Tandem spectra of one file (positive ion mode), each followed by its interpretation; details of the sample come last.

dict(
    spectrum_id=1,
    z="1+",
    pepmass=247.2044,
    peak_list=[(67.0546, 30, "C5H7+"), (81.0701, 119, "C6H9+"), (85.0650, 59, "C5H9O+"), (93.0699, 187, "C7H9+"), (95.0855, 100, "C7H11+"), (105.0698, 27, "C8H9+"), (107.0849, 82, "C8H11+"), (109.1011, 121, "C8H13+"), (119.0857, 48, "C9H11+"), (121.1008, 57, "C9H13+"), (123.1164, 113, "C9H15+"), (133.1010, 49, "C10H13+"), (135.1165, 58, "C10H15+"), (145.1003, 35, "C11H13+"), (147.1162, 128, "C11H15+"), (149.1319, 150, "C11H17+ (loss of C6H10O)"), (159.1160, 110, "C12H15+ (loss of C5H12O)"), (163.1477, 57, "C12H19+ (loss of C5H8O)"), (173.1318, 237, "C13H17+ (loss of C4H10O)"), (175.1476, 34, "C13H19+ (loss of C4H8O)"), (187.1471, 40, "C14H19+ (loss of C3H8O)"), (189.1629, 49, "C14H21+ (loss of C3H6O)"), (201.1639, 120, "C15H21+ (loss of C2H6O)"), (203.1791, 253, "C15H23+ (loss of C2H4O)"), (219.2097, 31, "C16H27+ (loss of CO)"), (229.1941, 633, "C17H25+ (loss of H2O)"), (241.0030, 24), (247.2046, 999, "precursor")]
)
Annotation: Ion formula C17H27O+; adduct and structure open. Estimated probability 1.00. RT 25.5 min.

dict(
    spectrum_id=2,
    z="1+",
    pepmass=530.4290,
    peak_list=[(57.0704, 7), (209.1282, 30, "C11H17N2O2+"), (218.1285, 8), (292.2005, 335, "C16H26N3O2+"), (293.1825, 9), (369.4148, 7), (446.3721, 10), (447.3570, 14, "C27H47N2O3+ (loss of C5H9N)"), (456.3569, 47, "C28H46N3O2+ (loss of C4H10O)"), (512.4191, 114, "C32H54N3O2+ (loss of H2O)"), (530.4291, 999, "precursor")]
)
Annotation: C32H56N3O3+; most likely C32H55N3O3 as [M+H]+. No structure assigned. Estimated probability 0.84. RT 25.7 min.
Ranked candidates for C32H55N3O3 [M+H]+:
CCCCCCCCCCCCCCCC(=O)Nc1cc(NC(=O)C(C)(C)C)cc(NC(=O)C(C)(C)C)c1 (in silico) (0.17)
something else (0.83)

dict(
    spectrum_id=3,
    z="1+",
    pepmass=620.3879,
    peak_list=[(57.0704, 35), (67.0546, 74, "C5H7+"), (69.0701, 41, "C5H9+"), (81.0700, 74, "C6H9+"), (83.0857, 55, "C6H11+"), (89.0598, 53), (93.0698, 20), (95.0856, 77, "C7H11+"), (97.1013, 48, "C7H13+"), (109.1010, 191, "C8H13+"), (110.0709, 75), (123.1164, 36), (133.0852, 21), (135.1163, 44, "C10H15+"), (155.1056, 60, "C9H15O2+"), (156.0756, 61), (173.1165, 86, "C9H17O3+"), (184.0725, 999, "C5H15NO4P+"), (251.2364, 43, "C17H31O+"), (479.3663, 407)]
)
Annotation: Ion formula C31H59NO9P+; adduct and structure open. Likely class: Glycerophospholipids. Estimated probability 0.96. RT 25.9 min.

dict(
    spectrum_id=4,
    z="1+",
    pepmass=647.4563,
    peak_list=[(128.0313, 61, "C3H7NNaO3+"), (320.2177, 12, "C17H31NNaO3+"), (334.2337, 21, "C18H33NNaO3+"), (403.2550, 19, "C21H36N2NaO4+"), (407.2495, 75, "C20H36N2NaO5+"), (421.2652, 168, "C21H38N2NaO5+"), (514.4222, 17, "C31H57NNaO3+"), (542.4154, 34, "C32H57NNaO4+"), (560.4258, 284, "C32H59NNaO5+ (loss of C3H5NO2)"), (585.4562, 22), (629.4467, 103, "C35H62N2NaO6+ (loss of H2O)"), (647.4568, 999, "precursor")]
)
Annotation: C35H64N2NaO7+; most likely C35H64N2O7 as [M+Na]+. No structure assigned. Likely class: Carboxylic acids and derivatives. Estimated probability 0.99. RT 25.9 min.
Ranked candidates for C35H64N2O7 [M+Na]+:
CCCCC=CCCCCCCCC(=O)OC(CCCCCCCC)CCCCCCC(=O)NCC(=O)NC(CO)C(=O)O (0.18)
CC(C)CCCCCCCC=CCCC(=O)OC(CCCCCCCCCC(C)C)CC(=O)NCC(=O)NC(CO)C(=O)O (in silico) (0.09)
CCCCCC=CCCCCCCCC(=O)OC(CCCCCCC)CCCCCCC(=O)NCC(=O)NC(CO)C(=O)O (0.05)
something else (0.68)

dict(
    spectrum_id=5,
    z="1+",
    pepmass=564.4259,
    peak_list=[(55.0547, 37), (57.0704, 163, "C4H9+"), (67.0547, 148, "C5H7+"), (69.0703, 243, "C5H9+"), (70.0735, 25), (71.0859, 168, "C5H11+"), (76.0396, 201, "C2H6NO2+"), (81.0701, 267, "C6H9+"), (82.0734, 31), (83.0857, 218, "C6H11+"), (85.1012, 108, "C6H13+"), (95.0856, 313, "C7H11+"), (96.0889, 36), (97.1012, 151, "C7H13+"), (107.0853, 27), (109.1011, 284, "C8H13+"), (110.1045, 29), (111.1163, 40), (121.1010, 118, "C9H13+"), (123.1165, 100, "C9H15+"), (124.0060, 467, "C2H6NO3S+"), (125.1320, 27), (135.1164, 104, "C10H15+"), (137.1319, 73, "C10H17+"), (149.1316, 37), (224.2346, 27), (231.2106, 27), (249.2196, 26), (306.2082, 879, "C15H32NO3S+"), (320.2236, 999, "C16H34NO3S+"), (320.2612, 33), (324.2187, 429, "C15H34NO4S+"), (324.2536, 34), (338.2346, 481, "C16H36NO4S+"), (528.4070, 176, "C30H58NO4S+ (loss of 2 H2O)"), (546.4129, 79)]
)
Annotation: Ion formula probably C30H62NO6S+. Estimated probability 0.68. RT 26.0 min.

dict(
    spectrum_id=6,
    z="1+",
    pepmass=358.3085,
    peak_list=[(57.0704, 22), (69.0702, 23), (83.0857, 55, "C6H11+"), (97.1010, 27), (105.0698, 773, "C8H9+"), (111.1167, 24), (122.0961, 999, "C8H12N+"), (135.1162, 22), (148.0751, 62, "C9H10NO+"), (358.3087, 579, "precursor")]
)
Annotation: C24H40NO+; most likely C24H39NO as [M+H]+. No structure assigned. Estimated probability 0.95. RT 26.1 min.

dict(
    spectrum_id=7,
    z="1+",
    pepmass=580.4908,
    peak_list=[(57.0705, 63, "C4H9+"), (67.0546, 167, "C5H7+"), (69.0702, 119, "C5H9+"), (71.0860, 52, "C5H11+"), (74.0967, 52, "C4H12N+"), (76.0396, 642, "C2H6NO2+"), (81.0699, 240, "C6H9+"), (83.0857, 189, "C6H11+"), (85.1015, 38), (90.0549, 40), (95.0857, 294, "C7H11+"), (97.1012, 198, "C7H13+"), (107.0848, 33), (109.1011, 514, "C8H13+"), (111.1163, 63, "C8H15+"), (115.0861, 47), (119.0861, 37), (121.1007, 41, "C9H13+"), (123.1163, 119, "C9H15+"), (135.1163, 39), (137.1319, 57, "C10H17+"), (147.1155, 32), (149.1322, 45, "C11H17+"), (155.1064, 64, "C9H15O2+"), (173.1167, 197, "C9H17O3+"), (180.1374, 65, "C11H18NO+"), (184.0734, 262, "C9H12O4+•"), (231.2102, 47, "C17H27+"), (235.9418, 37), (247.0464, 32), (285.2430, 47, "C17H33O3+"), (303.2487, 34), (326.2662, 54), (433.4612, 32), (439.3404, 999, "C26H47O5+"), (569.5469, 35)]
)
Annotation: Ion formula C35H66NO5+; adduct and structure open. Likely class: Carboxylic acids and derivatives. Estimated probability 1.00. RT 26.1 min.

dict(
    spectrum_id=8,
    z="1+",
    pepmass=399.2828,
    peak_list=[(57.0704, 48, "C4H9+"), (60.0449, 104, "C2H6NO+"), (69.0701, 23), (83.0857, 38), (95.0853, 36), (97.1010, 40), (106.0498, 408, "C3H8NO3+"), (109.1010, 21), (112.0755, 20), (116.0340, 62, "C4H6NO3+"), (121.1010, 36), (123.1165, 22), (135.1162, 24), (145.0601, 999, "C5H9N2O3+"), (163.0705, 133, "C5H11N2O4+"), (219.2097, 67, "C16H27+"), (237.2205, 71, "C16H29O+"), (266.2466, 812, "C17H32NO+"), (294.2417, 117, "C18H32NO2+"), (381.2712, 120), (399.2817, 69, "precursor")]
)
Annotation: Ion formula C21H39N2O5+; adduct and structure open. Possibly formed in the source. Estimated probability 0.95. RT 26.2 min.

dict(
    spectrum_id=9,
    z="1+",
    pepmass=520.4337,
    peak_list=[(55.0546, 50, "C4H7+"), (57.0705, 89, "C4H9+"), (67.0547, 102, "C5H7+"), (69.0702, 122, "C5H9+"), (71.0860, 54, "C5H11+"), (81.0701, 340, "C6H9+"), (83.0857, 393, "C6H11+"), (85.1014, 35), (93.0700, 36), (95.0856, 325, "C7H11+"), (97.1012, 493, "C7H13+"), (107.0856, 34), (109.1010, 421, "C8H13+"), (111.1167, 151, "C8H15+"), (113.0958, 41, "C7H13O+"), (121.1008, 255, "C9H13+"), (123.1165, 452, "C9H15+"), (125.0958, 36), (125.1322, 83, "C9H17+"), (127.1112, 66, "C8H15O+"), (135.1163, 328, "C10H15+"), (137.1319, 218, "C10H17+"), (141.1266, 82, "C9H17O+"), (149.1319, 269, "C11H17+"), (163.1474, 157, "C12H19+"), (165.1635, 38), (177.1631, 42, "C13H21+"), (179.1784, 95, "C13H23+"), (205.1942, 106, "C15H25+"), (219.2098, 842, "C16H27+"), (223.2046, 220, "C15H27O+"), (237.2203, 999, "C16H29O+"), (252.2313, 96, "C16H30NO+"), (266.2466, 462, "C17H32NO+"), (280.2263, 56, "C17H30NO2+"), (294.2415, 336, "C18H32NO2+")]
)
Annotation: Ion formula C32H58NO4+; adduct and structure open. Estimated probability 0.94. RT 26.2 min.

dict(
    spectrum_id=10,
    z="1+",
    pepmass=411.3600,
    peak_list=[(57.0703, 76, "C4H9+"), (67.9121, 57), (67.9162, 55), (71.0859, 125, "C5H11+"), (81.0702, 68, "C6H9+"), (83.0858, 54, "C6H11+"), (95.0857, 68, "C7H11+"), (109.1010, 71, "C8H13+"), (135.1171, 56, "C10H15+"), (137.1310, 48), (159.1151, 55), (187.1467, 71), (203.1809, 55), (271.2403, 195), (280.2171, 75), (281.2259, 96, "C21H29+"), (285.2549, 100), (299.2351, 66), (321.9246, 54), (378.3252, 113), (393.3500, 792, "C29H45+ (loss of H2O)"), (411.3604, 999, "precursor")]
)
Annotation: Ion formula C29H47O+; adduct and structure open. Likely class: Steroids and steroid derivatives. Estimated probability 1.00. RT 26.2 min.
Ranked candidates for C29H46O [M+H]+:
4,4-Dimethylcholesta-8,14,24-trienol, CC(C)=CCCC(C)C1CC=C2C3=C(CCC21C)C1(C)CCC(O)C(C)(C)C1CC3 (0.28)
something else (0.72)

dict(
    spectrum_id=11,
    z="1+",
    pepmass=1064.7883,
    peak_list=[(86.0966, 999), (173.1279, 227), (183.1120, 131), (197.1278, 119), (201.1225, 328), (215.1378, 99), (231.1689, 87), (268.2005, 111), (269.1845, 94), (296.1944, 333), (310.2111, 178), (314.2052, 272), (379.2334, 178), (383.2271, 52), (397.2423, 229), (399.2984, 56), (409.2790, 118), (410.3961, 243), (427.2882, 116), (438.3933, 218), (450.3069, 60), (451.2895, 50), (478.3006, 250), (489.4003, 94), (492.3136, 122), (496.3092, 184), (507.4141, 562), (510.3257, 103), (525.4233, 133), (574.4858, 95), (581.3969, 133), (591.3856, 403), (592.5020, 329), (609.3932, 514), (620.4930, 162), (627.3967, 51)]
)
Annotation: No annotation. RT 26.3 min.

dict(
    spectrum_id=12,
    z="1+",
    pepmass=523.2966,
    peak_list=[(57.0704, 211, "C4H9+"), (67.0547, 74, "C5H7+"), (69.0702, 93, "C5H9+"), (71.0859, 172, "C5H11+"), (74.0969, 18), (81.0701, 168, "C6H9+"), (83.0856, 114, "C6H11+"), (85.1013, 103, "C6H13+"), (95.0855, 259, "C7H11+"), (97.1011, 104, "C7H13+"), (109.1009, 123, "C8H13+"), (111.1166, 62, "C8H15+"), (123.1167, 71, "C9H15+"), (125.1320, 16), (128.0312, 99, "C3H7NNaO3+"), (137.1320, 48, "C10H17+"), (184.0724, 56, "C10H11NNaO+"), (334.2337, 75, "C18H33NNaO3+"), (390.2589, 30), (403.2554, 61, "C21H36N2NaO4+"), (418.2538, 52), (421.2652, 547, "C21H38N2NaO5+"), (436.2654, 352, "C22H39NNaO6+ (loss of C3H5NO2)"), (505.2845, 91), (523.2966, 999, "precursor")]
)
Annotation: C25H44N2NaO8+; most likely C25H44N2O8 as [M+Na]+. No structure assigned. Estimated probability 0.95. RT 26.4 min.

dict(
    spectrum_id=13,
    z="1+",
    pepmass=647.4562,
    peak_list=[(128.0313, 60, "C3H7NNaO3+"), (184.0730, 7), (334.2331, 34), (359.2650, 7), (403.2558, 27, "C21H36N2NaO4+"), (405.2701, 9), (407.2488, 24), (421.2652, 224, "C21H38N2NaO5+"), (514.4219, 21, "C31H57NNaO3+"), (542.4150, 37), (560.4260, 282, "C32H59NNaO5+ (loss of C3H5NO2)"), (585.4586, 28, "C34H62N2NaO4+ (loss of CH2O3)"), (629.4467, 106, "C35H62N2NaO6+ (loss of H2O)"), (647.4568, 999, "precursor")]
)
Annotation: C35H64N2NaO7+; most likely C35H64N2O7 as [M+Na]+. No structure assigned. Likely class: Carboxylic acids and derivatives. Estimated probability 0.99. RT 26.6 min.
Ranked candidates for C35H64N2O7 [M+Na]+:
CCCCC=CCCCCCCCC(=O)OC(CCCCCCCC)CCCCCCC(=O)NCC(=O)NC(CO)C(=O)O (0.18)
CC(C)CCCCCCCC=CCCC(=O)OC(CCCCCCCCCC(C)C)CC(=O)NCC(=O)NC(CO)C(=O)O (in silico) (0.09)
CCCCCC=CCCCCCCCC(=O)OC(CCCCCCC)CCCCCCC(=O)NCC(=O)NC(CO)C(=O)O (0.05)
something else (0.68)

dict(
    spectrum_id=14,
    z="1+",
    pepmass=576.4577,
    peak_list=[(55.0547, 42, "C4H7+"), (57.0704, 66, "C4H9+"), (67.0547, 91, "C5H7+"), (67.9146, 16), (69.0703, 165, "C5H9+"), (70.0737, 19), (71.0858, 22, "C5H11+"), (79.0544, 18, "C6H7+"), (81.0701, 153, "C6H9+"), (82.0733, 24), (83.0856, 142, "C6H11+"), (84.0887, 38), (89.0597, 54), (93.0699, 47, "C7H9+"), (95.0855, 202, "C7H11+"), (97.1009, 89, "C7H13+"), (107.0856, 60, "C8H11+"), (109.1009, 81, "C8H13+"), (110.1045, 17), (111.1164, 45, "C8H15+"), (121.1010, 97, "C9H13+"), (122.1036, 17), (123.1171, 42, "C9H15+"), (133.0855, 48), (135.1163, 68, "C10H15+"), (137.1324, 17, "C10H17+"), (149.1318, 25, "C11H17+"), (180.1372, 100, "C11H18NO+"), (236.2365, 21, "C16H30N+"), (277.2145, 20, "C16H30NaO2+"), (278.1149, 42), (299.2569, 23, "C18H35O3+"), (318.2080, 19), (334.2330, 116), (352.1495, 82), (576.4563, 999, "precursor")]
)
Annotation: C33H63NNaO5+; most likely C33H63NO5 as [M+Na]+. No structure assigned. Likely class: Carboxylic acids and derivatives. Estimated probability 0.94. RT 26.6 min.

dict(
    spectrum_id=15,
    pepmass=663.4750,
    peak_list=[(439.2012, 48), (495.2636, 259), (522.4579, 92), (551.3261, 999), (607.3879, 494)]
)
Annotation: No confident match or formula. RT 26.7 min.

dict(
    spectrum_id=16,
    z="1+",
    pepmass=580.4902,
    peak_list=[(57.0704, 103, "C4H9+"), (67.0546, 137, "C5H7+"), (69.0702, 47, "C5H9+"), (71.0859, 112, "C5H11+"), (74.0967, 101, "C4H12N+"), (76.0395, 751, "C2H6NO2+"), (81.0700, 225, "C6H9+"), (83.0859, 217, "C6H11+"), (85.1011, 37), (90.0551, 50, "C3H8NO2+"), (92.1180, 26), (93.0702, 29), (95.0855, 230, "C7H11+"), (97.1010, 210, "C7H13+"), (107.0853, 48, "C8H11+"), (109.1010, 480, "C8H13+"), (111.1168, 131, "C8H15+"), (121.1008, 107, "C9H13+"), (123.1166, 139, "C9H15+"), (135.1165, 46, "C10H15+"), (137.1314, 76, "C10H17+"), (149.1317, 28), (151.1479, 44, "C11H19+"), (155.1062, 117, "C9H15O2+"), (173.1171, 226, "C9H17O3+"), (180.1376, 50, "C11H18NO+"), (184.0730, 155, "C9H12O4+•"), (219.2095, 28), (229.1418, 31), (233.2263, 40, "C17H29+"), (237.2208, 29), (251.2383, 25), (285.2408, 36), (324.2513, 50), (326.2676, 225, "C19H36NO3+"), (439.3398, 999, "C26H47O5+")]
)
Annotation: Ion formula C35H66NO5+; adduct and structure open. Likely class: Carboxylic acids and derivatives. Estimated probability 1.00. RT 26.7 min.

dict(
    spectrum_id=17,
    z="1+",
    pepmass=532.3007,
    peak_list=[(55.0548, 63, "C4H7+"), (57.0341, 79, "C3H5O+"), (57.0704, 89, "C4H9+"), (67.0548, 69, "C5H7+"), (73.0285, 52, "C3H5O2+"), (74.0966, 327, "C4H12N+"), (81.0701, 87, "C6H9+"), (89.0598, 102, "C4H9O2+"), (93.0700, 196, "C7H9+"), (95.0858, 191, "C7H11+"), (103.0388, 341, "C4H7O3+"), (107.0853, 62, "C8H11+"), (109.1007, 86, "C8H13+"), (121.0644, 59, "C8H9O+"), (121.1009, 84, "C9H13+"), (123.1166, 62, "C9H15+"), (133.0855, 70, "C6H13O3+"), (165.0916, 51, "C10H13O2+"), (177.1641, 50, "C13H21+"), (277.2156, 65, "C18H29O2+"), (354.7871, 50), (391.2827, 999, "C24H39O4+"), (458.2870, 185), (513.1174, 45)]
)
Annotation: Ion formula probably C26H47NO8P+. RT 26.9 min.

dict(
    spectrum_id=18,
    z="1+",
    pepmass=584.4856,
    peak_list=[(57.0704, 37), (69.0702, 47, "C5H9+"), (76.0396, 999, "C2H6NO2+"), (81.0700, 87, "C6H9+"), (83.0858, 93, "C6H11+"), (95.0857, 87, "C7H11+"), (97.1012, 102, "C7H13+"), (109.1010, 82, "C8H13+"), (111.1169, 43, "C8H15+"), (121.1008, 105, "C9H13+"), (123.1165, 59, "C9H15+"), (135.1165, 113, "C10H15+"), (137.1318, 34), (149.1319, 70, "C11H17+"), (163.1474, 68, "C12H19+"), (219.2104, 84, "C16H27+"), (233.2266, 36), (237.2218, 75, "C16H29O+"), (312.2519, 243, "C18H34NO3+"), (326.2681, 111, "C19H36NO3+")]
)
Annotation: Ion formula probably C34H66NO6+. Estimated probability 0.81. RT 26.9 min.

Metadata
Organism or sample type: Maribacter dokdonensis
Instrument: Q Exactive Plus
Preparation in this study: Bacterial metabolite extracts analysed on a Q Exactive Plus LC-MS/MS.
Setting: Wadden Sea isolate
Material: bacterial metabolite extract
Project: microbeMASST submission MPI Bremen
Tags: Bacteria, Metabolite extract
Accession: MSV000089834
